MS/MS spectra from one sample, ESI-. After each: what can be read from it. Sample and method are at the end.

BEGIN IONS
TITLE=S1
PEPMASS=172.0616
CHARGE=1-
59.0138 30 C2H3O2- (C5H7NO2 lost)
67.0189 22 C4H3O- (C3H7NO3 lost)
71.0138 46 C3H3O2- (C4H7NO2 lost)
72.9931 71 C2HO3- (C5H9NO lost)
73.0295 20 C3H5O2- (C4H5NO2 lost)
74.0247 44 C2H4NO2- (C5H6O2 lost)
84.0454 31 C4H6NO- (C3H4O3 lost)
85.0295 18 C4H5O2- (C3H5NO2 lost)
93.0346 100 C6H5O- (CH5NO3 lost)
99.0452 28 C5H7O2- (C2H3NO2 lost)
111.0088 55 C5H3O3- (C2H7NO lost)
111.0451 24 C6H7O2- (CH3NO2 lost)
112.0404 51 C5H6NO2- (C2H4O2 lost)
128.1082 37
130.0510 65 C5H8NO3- (C2H2O lost)
130.0874 35
131.0826 40
172.0617 58 C7H10NO4- (precursor)
END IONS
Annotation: Ion formula C7H10NO4-; adduct and structure open. (p = 1.00). Energy setting: 27.5.

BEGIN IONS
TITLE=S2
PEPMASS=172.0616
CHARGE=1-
59.0138 33 C2H3O2- (C5H7NO2 lost)
67.0189 24 C4H3O- (C3H7NO3 lost)
71.0139 51 C3H3O2- (C4H7NO2 lost)
72.9931 70 C2HO3- (C5H9NO lost)
73.0294 35 C3H5O2- (C4H5NO2 lost)
74.0248 40 C2H4NO2- (C5H6O2 lost)
84.0455 29 C4H6NO- (C3H4O3 lost)
85.0295 19 C4H5O2- (C3H5NO2 lost)
93.0346 100 C6H5O- (CH5NO3 lost)
99.0453 32 C5H7O2- (C2H3NO2 lost)
111.0088 61 C5H3O3- (C2H7NO lost)
111.0453 24 C6H7O2- (CH3NO2 lost)
112.0405 55 C5H6NO2- (C2H4O2 lost)
128.1082 40
130.0510 59 C5H8NO3- (C2H2O lost)
130.0875 50
131.0827 48
172.0616 64 C7H10NO4- (precursor)
END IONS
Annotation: Ion formula C7H10NO4-; adduct and structure open. (p = 1.00). Energy setting: 27.5.

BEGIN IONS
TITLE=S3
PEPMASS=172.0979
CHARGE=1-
67.0189 5 C4H3O- (C4H11NO2 lost)
93.0346 19 C6H5O- (C2H9NO2 lost)
130.0873 100 C6H12NO2- (C2H2O lost)
144.0455 14
172.0972 11 C8H14NO3- (precursor)
END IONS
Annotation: Likely formula C8H15NO3 ([M-H]-, ion C8H14NO3-). (p = 0.99). Energy setting: 27.5.
Candidates for C8H15NO3 [M-H]-, with the chance of each: N-acetyl-l-leucine, CC(=O)NC(CC(C)C)C(=O)O (0.06); N-acetyl-d-norleucine, CCCCC(NC(C)=O)C(=O)O (0.06); N-Acetyl-allo-isoleucine, CCC(C)C(NC(C)=O)C(=O)O (0.05); not listed (0.83)

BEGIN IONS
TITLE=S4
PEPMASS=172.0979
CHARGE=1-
67.0189 6 C4H3O- (C4H11NO2 lost)
93.0346 23 C6H5O- (C2H9NO2 lost)
130.0874 100 C6H12NO2- (C2H2O lost)
144.0455 19
172.0975 11 C8H14NO3- (precursor)
END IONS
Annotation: Likely formula C8H15NO3 ([M-H]-, ion C8H14NO3-). Class: Carboxylic acids and derivatives. (p = 0.99). Energy setting: 27.5.
Candidates for C8H15NO3 [M-H]-, with the chance of each: N-acetyl-l-leucine, CC(=O)NC(CC(C)C)C(=O)O (0.06); N-acetyl-d-norleucine, CCCCC(NC(C)=O)C(=O)O (0.06); N-Acetyl-allo-isoleucine, CCC(C)C(NC(C)=O)C(=O)O (0.05); not listed (0.83)

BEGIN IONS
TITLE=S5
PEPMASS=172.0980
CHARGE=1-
58.0298 24 C2H4NO- (C6H10O2 lost)
59.0139 6 C2H3O2- acetate or sugar cross-ring ion
67.0189 5
82.0663 19 C5H8N- (C3H6O3 lost)
93.0346 16
128.1082 96 C7H14NO- (CO2 lost)
130.0874 93 C6H12NO2- (C2H2O lost)
144.0453 11
172.0979 100 C8H14NO3- (precursor)
END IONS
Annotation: Neutral formula C8H15NO3 ([M-H]-); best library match 6-Acetamidohexanoic acid, SMILES CC(=O)NCCCCCC(=O)O. Stereochemistry is not determined. Belongs to Lipids and lipid-like molecules > Fatty Acyls. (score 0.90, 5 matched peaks). Energy setting: 27.5.

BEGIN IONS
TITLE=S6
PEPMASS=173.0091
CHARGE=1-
55.0188 7 C3H3O- (C3H2O5 lost)
59.0138 9 C2H3O2- (C4H2O4 lost)
71.0138 99 C3H3O2- (C3H2O4 lost)
72.9931 17 C2HO3- (C4H4O3 lost)
73.0295 19 C3H5O2- (C3O4 lost)
83.0139 8 C4H3O2- (C2H2O4 lost)
85.0294 10 C4H5O2- (C2O4 lost)
93.0346 37
96.9933 6 C4HO3- (C2H4O3 lost)
99.0088 33 C4H3O3- (C2H2O3 lost)
111.0088 27 C5H3O3- (CH2O3 lost)
111.0453 11
112.9881 34 C4HO4- (C2H4O2 lost)
115.0039 7 C4H3O4- (C2H2O2 lost)
124.9881 36
131.0826 26
142.9986 100 C5H3O5- (CH2O lost)
173.0088 12 C6H5O6- (precursor)
END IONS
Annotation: [M-H]- of C6H6O6. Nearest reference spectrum Dehydroascorbic acid, O=C1OC(C(O)CO)C(=O)C1=O; the fit is partial, so an isomer is as likely. Energy setting: 27.5.

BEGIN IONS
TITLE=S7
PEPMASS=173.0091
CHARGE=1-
55.0188 8 C3H3O- (C3H2O5 lost)
59.0138 10 C2H3O2- (C4H2O4 lost)
67.0189 8 C4H3O- (C2H2O5 lost)
71.0138 94 C3H3O2- (C3H2O4 lost)
72.9931 29 C2HO3- (C4H4O3 lost)
73.0294 20 C3H5O2- (C3O4 lost)
83.0139 9 C4H3O2- (C2H2O4 lost)
85.0295 19 C4H5O2- (C2O4 lost)
93.0346 50
99.0088 29 C4H3O3- (C2H2O3 lost)
111.0088 29 C5H3O3- (CH2O3 lost)
111.0452 15
112.9881 27 C4HO4- (C2H4O2 lost)
115.0037 9 C4H3O4- (C2H2O2 lost)
124.9881 34
131.0826 48
142.9986 100 C5H3O5- (CH2O lost)
173.0092 9 C6H5O6- (precursor)
END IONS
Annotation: Tentative: Dehydroascorbic acid (C6H6O6, [M-H]-), O=C1OC(C(O)CO)C(=O)C1=O, or a close isomer. Energy setting: 27.5.

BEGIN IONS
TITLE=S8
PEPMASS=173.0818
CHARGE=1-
57.0345 5 C3H5O- (C5H8O3 lost)
83.0502 14 C5H7O- (C3H6O3 lost)
93.0346 7
109.0660 4 C7H9O- (CH2O2 + H2O lost)
111.0816 100 C7H11O- (CH2O3 lost)
129.0921 5 C7H13O2- (CO2 lost)
173.0818 31 C8H13O4- (precursor)
END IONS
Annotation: [M-H]-, C8H14O4, C(CCCCCC(=O)O)C(=O)O, Suberic acid [level 2] In shorthand, FA 8:1;O2. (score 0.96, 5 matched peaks). Energy setting: 27.5.

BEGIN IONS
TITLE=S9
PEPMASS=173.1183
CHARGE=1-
67.0188 3 C4H3O- (C5H14O2 lost)
71.0136 1 C3H3O2- (C6H14O lost)
73.0294 1 C3H5O2- (C6H12O lost)
93.0345 9 C6H5O- (C3H12O2 lost)
111.0452 1 C6H7O2- (C3H10O lost)
111.0818 1 C7H11O- (C2H6O2 lost)
127.1128 13 C8H15O- (CH2O2 lost)
155.1078 2 C9H15O2- (H2O lost)
171.1028 1
173.1182 100 C9H17O3- (precursor)
END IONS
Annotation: Ion formula C9H17O3-; adduct and structure open. (p = 1.00). Energy setting: 27.5.

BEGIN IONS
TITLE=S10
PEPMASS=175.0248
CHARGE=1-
59.0138 77 C2H3O2- (C4H4O4 lost)
61.9883 8
67.0378 8
68.9982 10 C3HO2- (C3H6O4 lost)
71.0139 60 C3H3O2- (C3H4O4 lost)
72.9930 20 C2HO3- (C4H6O3 lost)
85.0659 30
87.0087 38 C3H3O3- (C3H4O3 lost)
96.9930 10 C4HO3- (C2H6O3 lost)
100.9881 84 C3HO4- (C3H6O2 lost)
113.0608 23
115.0038 55 C4H3O4- (C2H4O2 lost)
115.0400 43
124.9882 24
127.9752 100 C4O5-•
142.9982 16 C5H3O5- (CH4O lost)
148.9861 52
175.0247 9 C6H7O6- (precursor)
END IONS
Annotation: Ion formula C6H7O6-; adduct and structure open. (p = 0.99). Energy setting: 27.5.

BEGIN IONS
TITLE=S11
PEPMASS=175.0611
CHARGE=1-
59.0138 10 C2H3O2- acetate or sugar cross-ring ion
71.0138 5
72.9930 19
85.0659 47 C5H9O- (C2H2O4 lost)
87.0088 4
113.0609 49 C6H9O2- (CH2O3 lost)
115.0401 100 C5H7O3- (*C(O)(C(=O)O)C(C)C)
131.0715 9 C6H11O3- (CO2 lost)
157.0506 12 C7H9O4- (H2O lost)
175.0611 48 C7H11O5- (precursor)
END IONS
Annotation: Putatively 2-Isopropylmalic acid (C7H12O5, [M-H]-): CC(C)C(O)(CC(=O)O)C(=O)O A positional isomer or stereoisomer could give the same spectrum. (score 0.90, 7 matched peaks). Energy setting: 27.5.

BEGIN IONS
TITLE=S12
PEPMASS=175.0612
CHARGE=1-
59.0138 4 C2H3O2- acetate or sugar cross-ring ion
85.0659 41 C5H9O- (C2H2O4 lost)
113.0609 39 C6H9O2- (CH2O3 lost)
115.0401 100 C5H7O3- (*C(O)(C(=O)O)C(C)C)
131.0715 7 C6H11O3- (CO2 lost)
157.0506 7 C7H9O4- (H2O lost)
175.0611 43 C7H11O5- (precursor)
END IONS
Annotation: 2-Isopropylmalic acid, C7H12O5, [M-H]-, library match (level 2). SMILES CC(C)C(O)(CC(=O)O)C(=O)O. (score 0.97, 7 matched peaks). Energy setting: 27.5.

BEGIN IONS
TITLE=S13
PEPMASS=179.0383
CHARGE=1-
71.0138 5 C3H3O2- (C3H8O2S lost)
87.0087 16 C3H3O3- (C3H8OS lost)
96.9601 100 HO4S- (C6H10 lost)
99.0088 5 C4H3O3- (C2H8OS lost)
161.0454 8
179.0382 9 C6H11O4S- (precursor)
END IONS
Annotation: Ion formula C6H11O4S-; adduct and structure open. Class: Organic sulfuric acids and derivatives. (p = 0.97). Energy setting: 27.5.

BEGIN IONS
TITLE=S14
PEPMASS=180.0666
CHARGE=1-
72.0091 43 C2H2NO2- (C7H8O lost)
74.0249 5 C2H4NO2- glycinate
93.0346 31 C6H5O- (*c1ccc(O)cc1)
119.0502 91 C8H7O- (CH3NO2 lost)
163.0401 100 C9H7O3- (NH3 lost)
180.0666 100 C9H10NO3- (precursor)
END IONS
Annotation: Putatively Tyrosine (C9H11NO3, [M-H]-): c1cc(CC(N)C(=O)O)ccc1O. Belongs to Organic acids and derivatives / Carboxylic acids and derivatives. Energy setting: 27.5.

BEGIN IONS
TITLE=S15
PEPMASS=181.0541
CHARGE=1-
96.9601 100 HO4S- (C6H12 lost)
181.0540 47 C6H13O4S- (precursor)
END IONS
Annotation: Likely formula C6H14O4S ([M-H]-, ion C6H13O4S-). (p = 0.96). Energy setting: 27.5.
Candidates for C6H14O4S [M-H]-, with the chance of each: hexyl hydrogen sulfate, CCCCCCOS(=O)(=O)O (0.13); not listed (0.87)

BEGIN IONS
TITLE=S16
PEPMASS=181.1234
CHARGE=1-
59.0138 17 C2H3O2- (C9H14 lost)
65.0034 2 C4HO- (C7H16O lost)
71.0138 7 C3H3O2- (C8H14 lost)
73.0295 2 C3H5O2- (C8H12 lost)
83.0503 2 C5H7O- (C6H10O lost)
87.0087 1
89.0244 5
93.0347 3 C6H5O- (C5H12O lost)
97.0294 2 C5H5O2- (C6H12 lost)
101.0244 7
109.0299 1 C6H5O2- (C5H12 lost)
123.0088 1
151.0046 1
153.0191 2
161.0978 1
163.1129 8 C11H15O- (H2O lost)
166.0274 3
181.1234 100 C11H17O2- (precursor)
END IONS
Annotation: Ion formula C11H17O2-; adduct and structure open. (p = 1.00). Energy setting: 27.5.

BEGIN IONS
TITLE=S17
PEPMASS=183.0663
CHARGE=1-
69.0345 4 C4H5O- (C5H6O3 lost)
71.0502 4 C4H7O- (C5H4O3 lost)
93.0708 5 C7H9- (C2H2O4 lost)
121.0660 64 C8H9O- (CH2O3 lost)
139.0765 100 C8H11O2- (CO2 lost)
183.0663 12 C9H11O4- (precursor)
END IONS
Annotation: Ion formula C9H11O4-; adduct and structure open. (p = 0.99). Energy setting: 27.5.

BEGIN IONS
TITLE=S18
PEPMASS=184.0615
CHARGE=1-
59.0138 49 C2H3O2- (C6H7NO2 lost)
71.0138 12 C3H3O2- (C5H7NO2 lost)
84.0455 11 C4H6NO- (C4H4O3 lost)
94.0298 5 C5H4NO- (C3H6O3 lost)
97.0170 6
112.0405 100 C5H6NO2- (C3H4O2 lost)
122.0613 9 C7H8NO- (CH2O3 lost)
124.0404 71 C6H6NO2- (C2H4O2 lost)
140.0718 30 C7H10NO2- (CO2 lost)
166.0507 5 C8H8NO3- (H2O lost)
184.0615 58 C8H10NO4- (precursor)
END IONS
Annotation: Ion formula C8H10NO4-; adduct and structure open. (p = 1.00). Energy setting: 27.5.

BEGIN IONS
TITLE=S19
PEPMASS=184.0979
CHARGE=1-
88.0404 28 C3H6NO2- (C6H8O lost)
96.0454 14 C5H6NO- (C4H8O2 lost)
97.0659 16 C6H9O- (C3H5NO2 lost)
99.0817 7 C6H11O- (C3H3NO2 lost)
112.0769 6 C6H10NO- (C3H4O2 lost)
123.0815 4 C8H11O- (CH3NO2 lost)
138.0924 6 C8H12NO- (CH2O2 lost)
140.1082 82 C8H14NO- (CO2 lost)
141.0924 9 C8H13O2- (HNCO lost)
184.0978 100 C9H14NO3- (precursor)
END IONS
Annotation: Ion formula C9H14NO3-; adduct and structure open. (p = 0.99). Energy setting: 27.5.

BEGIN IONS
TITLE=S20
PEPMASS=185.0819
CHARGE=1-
123.0817 100 C8H11O- (CH2O3 lost)
141.0922 56 C8H13O2- (CO2 lost)
185.0819 9 C9H13O4- (precursor)
END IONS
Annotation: Likely formula C9H14O4 ([M-H]-, ion C9H13O4-). (p = 0.99). Energy setting: 27.5.

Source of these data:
Species named by the depositors: Lycium chinense
Instrument: Q Exactive
Dataset: Reference metabolome of Lycium chinense, several tissues, redundant spectra removed
